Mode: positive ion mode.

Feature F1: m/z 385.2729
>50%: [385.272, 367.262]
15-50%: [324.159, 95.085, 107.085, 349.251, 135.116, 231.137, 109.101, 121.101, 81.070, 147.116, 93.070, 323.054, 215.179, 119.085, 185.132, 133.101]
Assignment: Ion formula C25H37O3+; adduct and structure open. Elutes at 4.9 min.
Assigned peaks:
  m/z 385.272 C25H37O3+ (precursor)
  m/z 367.262 C25H35O2+
  m/z 349.251 C25H33O+
  m/z 231.137 C15H19O2+
  m/z 215.179 C16H23+
  m/z 185.132 C14H17+
  m/z 147.116 C11H15+
  m/z 135.116 C10H15+
  m/z 133.101 C10H13+
  m/z 121.101 C9H13+
  m/z 119.085 C9H11+
  m/z 109.101 C8H13+
  m/z 107.085 C8H11+
  m/z 95.085 C7H11+
  m/z 93.070 C7H9+
  m/z 81.070 C6H9+

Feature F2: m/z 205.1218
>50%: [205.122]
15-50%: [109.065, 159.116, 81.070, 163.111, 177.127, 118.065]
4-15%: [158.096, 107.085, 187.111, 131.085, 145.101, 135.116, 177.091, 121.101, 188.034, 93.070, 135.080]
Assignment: Ion formula C13H17O2+; adduct and structure open. Elutes at 5.0 min.
Assigned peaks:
  m/z 205.122 C13H17O2+ (precursor)
  m/z 187.111 C13H15O+
  m/z 177.127 C12H17O+
  m/z 177.091 C11H13O2+
  m/z 163.111 C11H15O+
  m/z 159.116 C12H15+
  m/z 145.101 C11H13+
  m/z 135.116 C10H15+
  m/z 135.080 C9H11O+
  m/z 131.085 C10H11+
  m/z 121.101 C9H13+
  m/z 109.065 C7H9O+
  m/z 107.085 C8H11+
  m/z 93.070 C7H9+
  m/z 81.070 C6H9+

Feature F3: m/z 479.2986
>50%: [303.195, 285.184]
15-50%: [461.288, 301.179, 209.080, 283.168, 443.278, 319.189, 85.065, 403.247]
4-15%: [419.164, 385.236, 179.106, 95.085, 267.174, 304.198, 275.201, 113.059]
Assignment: Ion formula C27H43O7+; adduct and structure open. Likely class: Steroids and steroid derivatives. Elutes at 5.0 min.
Assigned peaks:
  m/z 461.288 C27H41O6+
  m/z 443.278 C27H39O5+
  m/z 403.247 C24H35O5+
  m/z 385.236 C24H33O4+
  m/z 319.189 C19H27O4+
  m/z 303.195 C19H27O3+
  m/z 301.179 C19H25O3+
  m/z 285.184 C19H25O2+
  m/z 209.080 C11H13O4+
  m/z 179.106 C11H15O2+
  m/z 113.059 C6H9O2+
  m/z 95.085 C7H11+
  m/z 85.065 C5H9O+
Ranked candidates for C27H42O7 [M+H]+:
  CC(C(O)CCC(C)(O)C=O)C1CCC2(O)C3=CC(=O)C4CC(O)C(O)CC4(C)C3CCC12C (7%)
  C=C(CO)CCC(O)C(C)(O)C1CCC2(O)C3=CC(=O)C4CC(O)C(O)CC4(C)C3CCC12C (7%)
  something else (86%)

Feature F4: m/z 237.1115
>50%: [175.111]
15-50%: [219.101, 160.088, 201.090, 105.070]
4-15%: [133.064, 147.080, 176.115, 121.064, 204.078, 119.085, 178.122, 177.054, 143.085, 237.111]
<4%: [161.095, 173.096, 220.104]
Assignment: C13H17O4+; most likely C13H16O4 as [M+H]+. No structure assigned. Elutes at 5.0 min.
Assigned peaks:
  m/z 237.111 C13H17O4+ (precursor)
  m/z 219.101 C13H15O3+
  m/z 201.090 C13H13O2+
  m/z 177.054 C10H9O3+
  m/z 175.111 C12H15O+
  m/z 160.088 C11H12O+•
  m/z 147.080 C10H11O+
  m/z 143.085 C11H11+
  m/z 133.064 C9H9O+
  m/z 121.064 C8H9O+
  m/z 119.085 C9H11+
  m/z 105.070 C8H9+

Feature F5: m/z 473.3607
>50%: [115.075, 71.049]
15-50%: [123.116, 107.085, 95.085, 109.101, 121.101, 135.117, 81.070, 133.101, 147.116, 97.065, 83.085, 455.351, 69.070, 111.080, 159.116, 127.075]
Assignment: Ion formula C30H49O4+; adduct and structure open. Elutes at 5.0 min.
Assigned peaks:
  m/z 455.351 C30H47O3+
  m/z 159.116 C12H15+
  m/z 147.116 C11H15+
  m/z 135.117 C10H15+
  m/z 133.101 C10H13+
  m/z 127.075 C7H11O2+
  m/z 123.116 C9H15+
  m/z 121.101 C9H13+
  m/z 115.075 C6H11O2+
  m/z 111.080 C7H11O+
  m/z 109.101 C8H13+
  m/z 107.085 C8H11+
  m/z 97.065 C6H9O+
  m/z 95.085 C7H11+
  m/z 83.085 C6H11+
  m/z 81.070 C6H9+
  m/z 71.049 C4H7O+
  m/z 69.070 C5H9+

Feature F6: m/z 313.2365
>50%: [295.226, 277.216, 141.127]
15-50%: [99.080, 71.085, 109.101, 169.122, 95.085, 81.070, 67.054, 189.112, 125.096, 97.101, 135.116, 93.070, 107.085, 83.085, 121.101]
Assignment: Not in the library, but it fragments like FA 18:2;O offset by +15.9949 = +O. So [M+H]+ of C18H32O4. Treat the relationship as a lead only. Elutes at 5.0 min.
Assigned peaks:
  m/z 295.226 C18H31O3+
  m/z 277.216 C18H29O2+
  m/z 169.122 C10H17O2+
  m/z 135.116 C10H15+
  m/z 125.096 C8H13O+
  m/z 121.101 C9H13+
  m/z 109.101 C8H13+
  m/z 107.085 C8H11+
  m/z 99.080 C6H11O+
  m/z 97.101 C7H13+
  m/z 95.085 C7H11+
  m/z 93.070 C7H9+
  m/z 83.085 C6H11+
  m/z 81.070 C6H9+
  m/z 71.085 C5H11+
  m/z 67.054 C5H7+

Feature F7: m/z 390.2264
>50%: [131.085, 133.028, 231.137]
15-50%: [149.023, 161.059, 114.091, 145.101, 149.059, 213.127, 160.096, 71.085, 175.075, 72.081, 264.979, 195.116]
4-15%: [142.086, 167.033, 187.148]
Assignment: Ion formula C22H32NO5+; adduct and structure open. Elutes at 5.0 min.
Assigned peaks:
  m/z 231.137 C15H19O2+
  m/z 213.127 C15H17O+
  m/z 195.116 C15H15+
  m/z 187.148 C14H19+
  m/z 175.075 C11H11O2+
  m/z 167.033 C8H7O4+
  m/z 161.059 C10H9O2+
  m/z 160.096 C7H14NO3+
  m/z 149.059 C9H9O2+
  m/z 149.023 C8H5O3+
  m/z 145.101 C11H13+
  m/z 142.086 C7H12NO2+
  m/z 133.028 C8H5O2+
  m/z 131.085 C10H11+
  m/z 114.091 C6H12NO+
  m/z 72.081 C4H10N+
  m/z 71.085 C5H11+

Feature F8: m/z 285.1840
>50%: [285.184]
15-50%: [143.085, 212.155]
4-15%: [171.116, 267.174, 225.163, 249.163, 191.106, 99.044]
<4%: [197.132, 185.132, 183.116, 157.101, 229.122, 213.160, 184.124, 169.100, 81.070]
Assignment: Ion formula C19H25O2+; adduct and structure open. Elutes at 5.0 min.
Assigned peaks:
  m/z 285.184 C19H25O2+ (precursor)
  m/z 267.174 C19H23O+
  m/z 249.163 C19H21+
  m/z 229.122 C15H17O2+
  m/z 225.163 C17H21+
  m/z 212.155 C16H20+•
  m/z 197.132 C15H17+
  m/z 191.106 C12H15O2+
  m/z 185.132 C14H17+
  m/z 183.116 C14H15+
  m/z 171.116 C13H15+
  m/z 169.100 C13H13+
  m/z 157.101 C12H13+
  m/z 143.085 C11H11+
  m/z 99.044 C5H7O2+
  m/z 81.070 C6H9+

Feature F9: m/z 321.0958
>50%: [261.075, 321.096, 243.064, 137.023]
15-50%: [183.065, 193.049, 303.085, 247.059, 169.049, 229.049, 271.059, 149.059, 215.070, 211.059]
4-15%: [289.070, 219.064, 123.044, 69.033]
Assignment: Ion formula C16H17O7+; adduct and structure open. Likely class: Benzopyrans. Elutes at 5.0 min.
Assigned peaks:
  m/z 321.096 C16H17O7+ (precursor)
  m/z 303.085 C16H15O6+
  m/z 289.070 C15H13O6+
  m/z 271.059 C15H11O5+
  m/z 261.075 C14H13O5+
  m/z 247.059 C13H11O5+
  m/z 243.064 C14H11O4+
  m/z 229.049 C13H9O4+
  m/z 219.064 C12H11O4+
  m/z 215.070 C13H11O3+
  m/z 211.059 C10H11O5+
  m/z 193.049 C10H9O4+
  m/z 183.065 C9H11O4+
  m/z 169.049 C8H9O4+
  m/z 149.059 C9H9O2+
  m/z 137.023 C7H5O3+
  m/z 123.044 C7H7O2+
  m/z 69.033 C4H5O+

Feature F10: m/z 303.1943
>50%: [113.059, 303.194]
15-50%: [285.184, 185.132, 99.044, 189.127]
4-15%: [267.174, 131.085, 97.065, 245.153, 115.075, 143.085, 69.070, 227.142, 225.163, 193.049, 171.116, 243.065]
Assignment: Ion formula C19H27O3+; adduct and structure open. Elutes at 5.1 min.
Assigned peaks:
  m/z 303.194 C19H27O3+ (precursor)
  m/z 285.184 C19H25O2+
  m/z 267.174 C19H23O+
  m/z 245.153 C16H21O2+
  m/z 227.142 C16H19O+
  m/z 225.163 C17H21+
  m/z 189.127 C13H17O+
  m/z 185.132 C14H17+
  m/z 171.116 C13H15+
  m/z 143.085 C11H11+
  m/z 131.085 C10H11+
  m/z 115.075 C6H11O2+
  m/z 113.059 C6H9O2+
  m/z 99.044 C5H7O2+
  m/z 97.065 C6H9O+
  m/z 69.070 C5H9+

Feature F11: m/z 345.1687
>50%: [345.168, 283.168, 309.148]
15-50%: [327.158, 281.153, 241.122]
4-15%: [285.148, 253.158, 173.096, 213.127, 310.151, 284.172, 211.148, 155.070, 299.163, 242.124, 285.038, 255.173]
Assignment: Ion formula C20H25O5+; adduct and structure open. Elutes at 5.1 min.
Assigned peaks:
  m/z 345.168 C20H25O5+ (precursor)
  m/z 327.158 C20H23O4+
  m/z 309.148 C20H21O3+
  m/z 299.163 C19H23O3+
  m/z 285.148 C18H21O3+
  m/z 283.168 C19H23O2+
  m/z 281.153 C19H21O2+
  m/z 255.173 C18H23O+
  m/z 253.158 C18H21O+
  m/z 241.122 C16H17O2+
  m/z 213.127 C15H17O+
  m/z 211.148 C16H19+
  m/z 173.096 C12H13O+
  m/z 155.070 C8H11O3+

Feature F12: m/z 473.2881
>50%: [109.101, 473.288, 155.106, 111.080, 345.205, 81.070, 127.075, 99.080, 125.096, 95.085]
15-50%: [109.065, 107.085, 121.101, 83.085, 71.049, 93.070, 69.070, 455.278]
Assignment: Ion formula C28H41O6+; adduct and structure open. Elutes at 5.1 min.
Assigned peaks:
  m/z 473.288 C28H41O6+ (precursor)
  m/z 455.278 C28H39O5+
  m/z 345.205 C21H29O4+
  m/z 155.106 C9H15O2+
  m/z 127.075 C7H11O2+
  m/z 125.096 C8H13O+
  m/z 121.101 C9H13+
  m/z 111.080 C7H11O+
  m/z 109.101 C8H13+
  m/z 109.065 C7H9O+
  m/z 107.085 C8H11+
  m/z 99.080 C6H11O+
  m/z 95.085 C7H11+
  m/z 93.070 C7H9+
  m/z 83.085 C6H11+
  m/z 81.070 C6H9+
  m/z 71.049 C4H7O+
  m/z 69.070 C5H9+

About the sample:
Organism or sample type: Alternaria
Mass spectrometer: Q Exactive
Study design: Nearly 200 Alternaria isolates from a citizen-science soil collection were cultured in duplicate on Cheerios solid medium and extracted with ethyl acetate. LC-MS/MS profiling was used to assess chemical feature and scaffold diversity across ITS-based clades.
Material: fungal culture extract
Time: 3 weeks
Method: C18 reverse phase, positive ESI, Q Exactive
Extract: ethyl acetate
Dataset: Chemical and Genetic Fungal Diversity
Repository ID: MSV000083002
